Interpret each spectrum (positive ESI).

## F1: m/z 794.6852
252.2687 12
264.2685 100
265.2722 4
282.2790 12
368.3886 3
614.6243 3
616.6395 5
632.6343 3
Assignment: Main product ions: 264.2685 C18H34N+, 252.2687 C17H34N+. C48H92NO7+; most likely C48H93NO8 as [M+H-H2O]+. No structure assigned. Likely class: Sphingolipids. Observed at 24.4 min.

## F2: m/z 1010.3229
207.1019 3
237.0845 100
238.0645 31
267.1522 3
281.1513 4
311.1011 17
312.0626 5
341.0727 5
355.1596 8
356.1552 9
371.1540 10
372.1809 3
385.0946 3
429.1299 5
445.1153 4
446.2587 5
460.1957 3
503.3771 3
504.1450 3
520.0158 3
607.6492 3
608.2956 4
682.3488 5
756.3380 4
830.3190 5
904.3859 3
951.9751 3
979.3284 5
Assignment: Unassigned. Observed at 24.5 min.

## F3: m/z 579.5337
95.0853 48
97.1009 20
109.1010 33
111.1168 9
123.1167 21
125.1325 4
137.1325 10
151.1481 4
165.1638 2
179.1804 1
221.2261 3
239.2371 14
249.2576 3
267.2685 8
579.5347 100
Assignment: Peaks explained: 109.1010 C8H13+, 95.0853 C7H11+. Composition C37H71O4+; not identified further. Likely class: Glycerolipids. Observed at 24.2 min.

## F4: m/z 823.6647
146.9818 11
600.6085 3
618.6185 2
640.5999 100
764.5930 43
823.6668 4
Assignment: Fragment formulas: 764.5930 C43H84NNaO6P+, 146.9818 C2H5NaO4P+. C46H93N2NaO6P+; most likely C46H93N2O6P as [M+Na]+. No structure assigned. Likely class: Sphingolipids. Observed at 23.9 min.

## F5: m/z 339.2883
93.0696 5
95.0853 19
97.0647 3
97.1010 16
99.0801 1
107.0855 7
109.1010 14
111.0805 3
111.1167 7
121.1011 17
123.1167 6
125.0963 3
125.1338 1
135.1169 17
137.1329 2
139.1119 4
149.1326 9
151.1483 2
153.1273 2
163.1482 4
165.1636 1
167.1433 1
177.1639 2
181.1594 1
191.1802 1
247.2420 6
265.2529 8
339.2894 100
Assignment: Peaks explained: 121.1011 C9H13+, 95.0853 C7H11+. Composition C21H39O3+; not identified further. Possibly formed in the source. Observed at 23.4 min.

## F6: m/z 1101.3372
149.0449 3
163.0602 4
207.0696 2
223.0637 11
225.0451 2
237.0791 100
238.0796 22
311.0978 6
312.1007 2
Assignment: No annotation. Observed at 24.0 min.

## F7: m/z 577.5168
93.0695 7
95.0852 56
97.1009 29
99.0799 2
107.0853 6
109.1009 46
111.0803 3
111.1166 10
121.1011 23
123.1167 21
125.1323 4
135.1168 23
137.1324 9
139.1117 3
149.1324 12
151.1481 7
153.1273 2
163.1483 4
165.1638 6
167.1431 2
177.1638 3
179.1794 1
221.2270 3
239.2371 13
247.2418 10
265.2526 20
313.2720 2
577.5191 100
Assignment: Fragment formulas: 121.1011 C9H13+, 109.1009 C8H13+, 97.1009 C7H13+, 95.0852 C7H11+. Composition C37H69O4+; not identified further. Likely class: Glycerolipids. Observed at 23.4 min.

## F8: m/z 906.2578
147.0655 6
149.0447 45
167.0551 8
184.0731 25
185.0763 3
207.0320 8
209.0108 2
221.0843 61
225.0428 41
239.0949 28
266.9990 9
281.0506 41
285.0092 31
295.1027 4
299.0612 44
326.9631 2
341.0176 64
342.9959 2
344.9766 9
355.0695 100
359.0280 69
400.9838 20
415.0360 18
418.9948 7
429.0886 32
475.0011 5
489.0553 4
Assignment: Not annotated. Observed at 24.3 min.

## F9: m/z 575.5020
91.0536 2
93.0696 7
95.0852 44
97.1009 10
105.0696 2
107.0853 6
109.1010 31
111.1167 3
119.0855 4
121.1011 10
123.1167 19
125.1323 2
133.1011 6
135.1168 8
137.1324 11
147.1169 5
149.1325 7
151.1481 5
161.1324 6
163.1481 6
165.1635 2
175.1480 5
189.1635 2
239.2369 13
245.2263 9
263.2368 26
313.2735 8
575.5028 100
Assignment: Assigned ions: 109.1010 C8H13+, 95.0852 C7H11+. Composition C37H67O4+; not identified further. Likely class: Glycerolipids. Observed at 22.4 min.

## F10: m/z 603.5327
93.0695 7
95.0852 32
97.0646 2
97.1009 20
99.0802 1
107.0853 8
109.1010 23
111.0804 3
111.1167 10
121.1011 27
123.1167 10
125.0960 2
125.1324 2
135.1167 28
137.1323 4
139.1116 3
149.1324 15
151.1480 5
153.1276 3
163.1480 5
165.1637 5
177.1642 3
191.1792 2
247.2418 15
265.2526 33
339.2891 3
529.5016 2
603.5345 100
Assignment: Fragment formulas: 265.2526 C18H33O+, 95.0852 C7H11+. Composition C39H71O4+; not identified further. Likely class: Glycerolipids. Observed at 23.4 min.

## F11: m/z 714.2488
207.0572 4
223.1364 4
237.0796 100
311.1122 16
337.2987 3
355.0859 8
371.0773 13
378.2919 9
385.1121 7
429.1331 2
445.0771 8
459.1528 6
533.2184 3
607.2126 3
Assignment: Unknown. Observed at 21.4 min.

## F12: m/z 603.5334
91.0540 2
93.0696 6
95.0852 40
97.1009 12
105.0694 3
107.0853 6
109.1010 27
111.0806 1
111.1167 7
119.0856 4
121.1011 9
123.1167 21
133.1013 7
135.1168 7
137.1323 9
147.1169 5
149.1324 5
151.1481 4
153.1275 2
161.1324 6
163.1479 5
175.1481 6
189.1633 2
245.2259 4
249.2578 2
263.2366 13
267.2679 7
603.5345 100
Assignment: Main product ions: 263.2366 C18H31O+, 137.1323 C10H17+, 123.1167 C9H15+, 109.1010 C8H13+, 97.1009 C7H13+, 95.0852 C7H11+. C39H71O4+; most likely C39H72O5 as [M+H-H2O]+. No structure assigned. Likely class: Glycerolipids. Observed at 21.4 min.

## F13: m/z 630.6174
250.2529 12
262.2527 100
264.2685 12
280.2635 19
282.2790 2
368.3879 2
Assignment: Main product ions: 280.2635 C18H34NO+, 262.2527 C18H32N+. Composition C42H80NO2+; not identified further. Likely class: Fatty Acyls. Observed at 24.7 min.

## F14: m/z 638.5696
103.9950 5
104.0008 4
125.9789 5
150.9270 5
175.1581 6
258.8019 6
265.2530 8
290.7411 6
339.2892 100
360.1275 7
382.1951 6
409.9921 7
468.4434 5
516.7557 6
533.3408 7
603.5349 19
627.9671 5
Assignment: Assigned ions: 603.5349 C39H71O4+, 339.2892 C21H39O3+, 265.2530 C18H33O+. [M+NH4]+ of DG 18:1_18:1, C39H72O5 (rule-based lipid annotation). Double-bond positions are not determined. Observed at 23.4 min.

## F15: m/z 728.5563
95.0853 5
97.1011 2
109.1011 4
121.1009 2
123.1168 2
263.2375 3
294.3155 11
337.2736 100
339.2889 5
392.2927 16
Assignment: Composition C41H79NO7P+; not identified further. Likely class: Glycerophospholipids. Observed at 22.3 min.

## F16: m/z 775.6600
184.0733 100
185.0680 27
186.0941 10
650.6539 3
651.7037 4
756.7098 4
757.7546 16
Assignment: No annotation. Observed at 22.8 min.

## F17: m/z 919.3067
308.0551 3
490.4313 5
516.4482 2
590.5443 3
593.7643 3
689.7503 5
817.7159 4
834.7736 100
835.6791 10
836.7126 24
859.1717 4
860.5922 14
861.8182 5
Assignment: Not annotated. Observed at 21.7 min.

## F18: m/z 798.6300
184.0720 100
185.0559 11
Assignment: No annotation. Observed at 22.0 min.

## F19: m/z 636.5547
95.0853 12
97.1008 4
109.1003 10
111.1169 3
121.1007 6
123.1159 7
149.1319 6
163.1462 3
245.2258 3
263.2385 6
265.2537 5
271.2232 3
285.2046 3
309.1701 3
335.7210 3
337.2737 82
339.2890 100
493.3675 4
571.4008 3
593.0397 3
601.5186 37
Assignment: Fragments: 601.5186 C39H69O4+, 339.2890 C21H39O3+, 337.2737 C21H37O3+, 95.0853 C7H11+. Lipid: DG 18:1_18:2 (C39H70O5, [M+NH4]+). Observed at 22.5 min.

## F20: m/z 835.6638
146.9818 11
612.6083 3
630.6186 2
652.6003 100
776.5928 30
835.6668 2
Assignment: Fragments: 776.5928 C44H84NNaO6P+, 146.9818 C2H5NaO4P+. Lipid SM 42:2;O2 (C47H93N2O6P, [M+Na]+); chains and positions are not fixed. Observed at 23.4 min.

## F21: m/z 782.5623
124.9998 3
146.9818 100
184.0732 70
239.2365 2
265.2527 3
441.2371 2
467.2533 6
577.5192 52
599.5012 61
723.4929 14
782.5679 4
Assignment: Peaks explained: 723.4929 C39H73NaO8P+, 577.5192 C37H69O4+, 467.2533 C23H41NaO6P+, 146.9818 C2H5NaO4P+. Lipid PC 34:1 (C42H82NO8P, [M+Na]+); chains and positions are not fixed. Observed at 20.7 min.

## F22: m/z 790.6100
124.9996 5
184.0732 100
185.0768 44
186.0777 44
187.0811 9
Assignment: Not annotated. Observed at 21.0 min.

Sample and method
Instrument: LTQ Velos ETD
Study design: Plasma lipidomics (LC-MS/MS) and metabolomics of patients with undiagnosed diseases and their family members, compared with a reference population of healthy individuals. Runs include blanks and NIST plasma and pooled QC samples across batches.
Method: LC-MS/MS lipidomics, positive mode
Run type: pooled QC
Dataset: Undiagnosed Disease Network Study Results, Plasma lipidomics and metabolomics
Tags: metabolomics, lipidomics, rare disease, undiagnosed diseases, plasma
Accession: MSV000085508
